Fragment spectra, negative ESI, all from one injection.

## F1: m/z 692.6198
237.2227 (9.7%) [C16H29O-] 263.2386 (6.7%) [C18H31O-] 300.9827 (2.0%) 347.3329 (8.2%) [C24H43O-] 364.3601 (6.2%) [C24H46NO-] 365.3436 (4.8%) [C24H45O2-] 388.3600 (2.1%) 390.3748 (35.3%) [C26H48NO-] 391.3780 (3.8%) 406.3701 (3.8%) 598.5920 (3.2%) 614.5874 (3.3%) 616.6071 (3.2%) 646.6148 (100.0%) [C42H80NO3- (CH2O2 lost)] 647.6177 (14.9%) 692.6212 (7.2%) [C43H82NO5- precursor]
Interpretation: The ion is C43H82NO5-. Likely class: Sphingolipids. RT = 561 s Energy setting: 28.

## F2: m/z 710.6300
59.0766 (3.0%) 61.9882 (31.3%) 71.9338 (3.2%) 87.0087 (3.5%) 88.0045 (4.2%) [C2H2NO3-] 89.0246 (100.0%) [C3H5O3-] 217.2235 (3.9%) 220.0222 (3.1%) 267.2328 (18.6%) [C17H31O2-] 272.8335 (3.2%) 279.2334 (7.1%) [C18H31O2-] 290.7981 (3.2%) 300.9802 (3.5%) 366.3735 (8.4%) [C24H48NO-] 367.3579 (25.7%) [C24H47O2-] 392.3889 (6.0%) [C26H50NO-] 408.3851 (9.6%) [C26H50NO2-] 410.4007 (19.5%) [C26H52NO2-] 422.4018 (4.8%) [C27H52NO2-] 634.6205 (5.3%) 664.6269 (71.7%) [C42H82NO4- (CH2O2 lost)] 665.6274 (9.6%)
Interpretation: The ion is C43H84NO6-. Likely class: Sphingolipids. RT = 567 s Energy setting: 28.

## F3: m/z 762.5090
59.0141 (10.0%) [C2H3O2-] 68.9950 (17.6%) 78.9585 (12.6%) [O3P-] 112.9860 (48.4%) 139.0069 (11.1%) 140.0119 (12.7%) [C2H7NO4P-] 160.9649 (4.3%) [C4H2O5P-] 196.0374 (9.7%) [C5H11NO5P-] 229.1959 (3.6%) 255.2333 (100.0%) [C16H31O2-] 256.2373 (7.0%) 283.2415 (22.8%) 300.9825 (9.7%) 327.2332 (69.5%) [C22H31O2-] 328.2379 (5.8%) 416.8703 (3.8%) 452.2805 (10.2%) 519.3515 (4.7%) 672.6606 (3.9%) 726.0401 (3.6%) 762.5118 (88.0%) [C43H73NO8P- precursor]
Interpretation: Lipid: PE 16:0_22:6 (C43H74NO8P, [M-H]-). RT = 569 s Energy setting: 28.

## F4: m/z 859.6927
73.0288 (3.0%) 78.9587 (51.3%) [O3P-] 168.0436 (56.0%) [C4H11NO4P-] 300.9744 (13.7%) 799.6717 (100.0%) [C46H92N2O6P- (C2H4O2 lost)] 800.6766 (20.6%) 813.8392 (4.3%) 859.6912 (6.6%) [C48H96N2O8P- precursor]
Interpretation: sphingomyelin; SM 42:1;O2; C47H95N2O6P; [M+HCOO]-. RT = 572 s Energy setting: 28.

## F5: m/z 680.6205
144.8430 (2.6%) 237.2229 (7.9%) [C16H29O-] 263.2391 (6.8%) [C18H31O-] 300.9468 (7.4%) 300.9867 (4.3%) 335.3331 (6.5%) [C23H43O-] 352.3581 (4.4%) [C23H46NO-] 378.3749 (28.6%) [C25H48NO-] 392.3904 (6.3%) [C26H50NO-] 394.3694 (4.4%) [C25H48NO2-] 525.3099 (3.3%) 634.4344 (3.1%) 634.6153 (100.0%) [C41H80NO3- (CH2O2 lost)] 635.6201 (14.7%)
Interpretation: The ion is C42H82NO5-. Likely class: Sphingolipids. RT = 576 s Energy setting: 28.

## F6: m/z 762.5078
68.9951 (11.4%) 96.0575 (7.7%) 112.9862 (19.2%) 140.0126 (15.4%) [C2H7NO4P-] 196.0387 (7.8%) [C5H11NO5P-] 217.2232 (12.5%) 248.9784 (8.1%) 255.2333 (100.0%) [C16H31O2-] 283.2437 (15.6%) [C21H31-] 327.2344 (58.1%) [C22H31O2-] 452.2815 (8.6%) [C28H38NO4-] 635.6214 (8.2%) 762.5070 (66.9%) [C43H73NO8P- precursor]
Interpretation: Level 3: PE 16:0_22:6 | C43H74NO8P | [M-H]-. RT = 580 s Energy setting: 28.

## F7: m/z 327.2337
59.0140 (33.6%) [C2H3O2-] 106.1110 (7.8%) 211.1554 (9.5%) 281.2484 (30.0%) 283.2443 (53.5%) [C21H31- (CO2 lost)] 309.2433 (19.6%) 327.2332 (100.0%) [C22H31O2- precursor]
Interpretation: The ion is C22H31O2-. Likely class: Fatty Acyls. May be an in-source fragment. RT = 582 s Energy setting: 28.

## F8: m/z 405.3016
125.0607 (10.9%) [C7H9O2-] 149.0614 (28.2%) [C9H9O2-] 150.0660 (4.4%) 167.0710 (6.4%) [C9H11O3-] 255.2331 (100.0%) [C16H31O2-] 256.2359 (5.9%) 300.9558 (20.2%) 310.0614 (4.2%) 345.2785 (9.2%) 358.7046 (5.4%) 392.7500 (5.7%)
Interpretation: The ion is C25H41O4-. RT = 585 s Energy setting: 28.

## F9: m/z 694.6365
300.9457 (19.1%) 300.9863 (17.3%) 349.3466 (11.4%) 362.1344 (10.3%) 392.3888 (27.1%) [C26H50NO-] 602.9911 (13.0%) 648.6285 (100.0%) [C42H82NO3- (CH2O2 lost)] 649.6373 (12.4%)
Interpretation: The ion is C43H84NO5-. Likely class: Sphingolipids. RT = 587 s Energy setting: 28.

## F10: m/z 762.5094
59.0142 (22.3%) [C2H3O2-] 78.9590 (10.7%) [O3P-] 140.0122 (15.7%) [C2H7NO4P-] 196.0387 (8.4%) [C5H11NO5P-] 255.2334 (100.0%) [C16H31O2-] 283.2433 (29.9%) [C21H31-] 300.9481 (13.5%) 300.9873 (7.5%) 327.2334 (54.6%) [C22H31O2-] 452.2824 (9.9%) [C28H38NO4-] 762.5062 (74.9%) [C43H73NO8P- precursor]
Interpretation: Head-group and chain ions give phosphatidylethanolamine: PE 16:0_22:6, C43H74NO8P, [M-H]-. RT = 588 s Energy setting: 28.

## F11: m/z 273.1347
57.0347 (22.6%) [C3H5O-] 59.0140 (52.6%) [C2H3O2-] 87.0087 (47.5%) [C3H3O3-] 213.0775 (31.4%) [C10H13O5- (C3H8O lost)] 217.2285 (20.8%) 243.7241 (14.1%) 273.1340 (100.0%) [C13H21O6- precursor]
Interpretation: The ion is C13H21O6-. RT = 589 s Energy setting: 28.

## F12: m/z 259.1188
57.0348 (16.1%) [C3H5O-] 59.0141 (56.1%) [C2H3O2-] 73.0287 (13.4%) [C3H5O2-] 87.0089 (75.0%) [C3H3O3-] 168.7892 (12.2%) 196.7811 (14.7%) 259.1188 (100.0%) [C12H19O6- precursor]
Interpretation: The ion is C12H19O6-. RT = 592 s Energy setting: 28.

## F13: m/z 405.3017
59.0141 (3.6%) 125.0609 (12.2%) [C7H9O2-] 149.0609 (32.6%) [C9H9O2-] 167.0714 (3.1%) 255.2333 (100.0%) [C16H31O2-] 256.2362 (6.1%) 300.9651 (8.0%) 345.2801 (7.7%) [C23H37O2- (C2H4O2 lost)] 387.2914 (3.0%) 405.3026 (4.0%) [C25H41O4- precursor]
Interpretation: The ion is C25H41O4-. RT = 593 s Energy setting: 28.

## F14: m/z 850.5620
121.8558 (12.2%) 214.9751 (22.4%) [C7H4O6P-] 255.2338 (66.4%) [C16H31O2-] 270.2573 (8.5%) 281.2505 (12.1%) 283.2430 (10.8%) [C21H31-] 300.9649 (13.0%) 327.2329 (28.3%) [C22H31O2-] 790.5399 (100.0%) [C45H77NO8P- (C2H4O2 lost)] 791.5393 (27.0%)
Interpretation: phosphatidylcholine; PC 16:0_22:6; C46H80NO8P; [M+HCOO]-. RT = 594 s Energy setting: 28.

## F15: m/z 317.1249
59.0141 (32.8%) [C2H3O2-] 87.0090 (74.2%) [C3H3O3-] 99.0453 (48.2%) [C5H7O2-] 152.9143 (31.4%) 217.2119 (41.5%) 217.7818 (32.2%) 271.1192 (100.0%) [C13H19O6- (CH2O2 lost)]
Interpretation: The ion is C14H21O8-. RT = 595 s Energy setting: 28.

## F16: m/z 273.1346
57.0347 (14.9%) [C3H5O-] 59.0141 (61.7%) [C2H3O2-] 87.0088 (96.2%) [C3H3O3-] 97.0661 (22.2%) [C6H9O-] 113.0613 (14.3%) [C6H9O2-] 185.0823 (17.7%) [C9H13O4- (C4H8O2 lost)] 213.0771 (24.8%) [C10H13O5- (C3H8O lost)] 217.2110 (17.5%) 273.1340 (100.0%) [C13H21O6- precursor]
Interpretation: The ion is C13H21O6-. RT = 597 s Energy setting: 28.

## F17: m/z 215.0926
57.0346 (10.2%) [C3H5O-] 59.0140 (27.0%) [C2H3O2-] 62.0782 (7.0%) 71.0130 (10.5%) [C3H3O2-] 73.0291 (18.2%) [C3H5O2-] 80.9650 (21.9%) 87.0085 (10.4%) [C3H3O3-] 106.9812 (37.5%) 120.9157 (7.5%) 125.0971 (23.1%) [C8H13O- (C2H2O4 lost)] 144.0094 (13.3%) 153.0924 (12.9%) [C9H13O2- (CH2O3 lost)] 153.1288 (30.9%) 171.1029 (55.6%) [C9H15O3- (CO2 lost)] 197.1188 (23.1%) 215.0924 (100.0%) [C10H15O5- precursor]
Interpretation: The ion is C10H15O5-. RT = 597 s Energy setting: 28.

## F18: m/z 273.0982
57.0348 (30.5%) [C3H5O-] 59.0141 (76.6%) [C2H3O2-] 73.0289 (16.9%) [C3H5O2-] 87.0088 (100.0%) [C3H3O3-] 97.0660 (20.9%) [C6H9O-] 113.0613 (14.8%) [C6H9O2-] 157.1632 (13.6%) 185.0827 (18.1%) [C9H13O4- (C3H4O3 lost)] 213.0764 (33.3%) [C10H13O5- (C2H4O2 lost)] 216.1661 (33.6%) 273.0978 (42.0%) [C12H17O7- precursor]
Interpretation: The ion is C12H17O7-. RT = 599 s Energy setting: 28.

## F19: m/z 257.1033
57.0349 (38.0%) [C3H5O-] 59.0140 (100.0%) [C2H3O2-] 65.9598 (23.0%) 69.8921 (27.2%) 87.0086 (69.3%) [C3H3O3-] 137.0608 (36.2%) [C8H9O2-] 153.0918 (75.1%) [C9H13O2-] 155.0717 (27.5%) [C8H11O3-] 195.1018 (32.6%) 213.0768 (29.9%) [C10H13O5- (C2H4O lost)] 213.1130 (31.0%) [C11H17O4- (CO2 lost)] 217.2168 (34.0%) 239.0941 (39.8%) 257.1030 (99.0%) [C12H17O6- precursor]
Interpretation: The ion is C12H17O6-. RT = 600 s Energy setting: 28.

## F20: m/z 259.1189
57.0348 (22.4%) [C3H5O-] 59.0141 (46.0%) [C2H3O2-] 64.9828 (10.7%) 73.0292 (18.6%) [C3H5O2-] 87.0091 (94.6%) [C3H3O3-] 111.0819 (18.9%) [C7H11O-] 143.0716 (19.2%) [C7H11O3-] 158.8156 (12.4%) 211.8391 (11.8%) 259.1187 (100.0%) [C12H19O6- precursor]
Interpretation: The ion is C12H19O6-. RT = 600 s Energy setting: 28.

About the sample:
Species: Mus musculus
MS platform: Thermo Q Exactive HF hybrid Orbitrap
Medium: standard chow diet
Material: liver
Dataset: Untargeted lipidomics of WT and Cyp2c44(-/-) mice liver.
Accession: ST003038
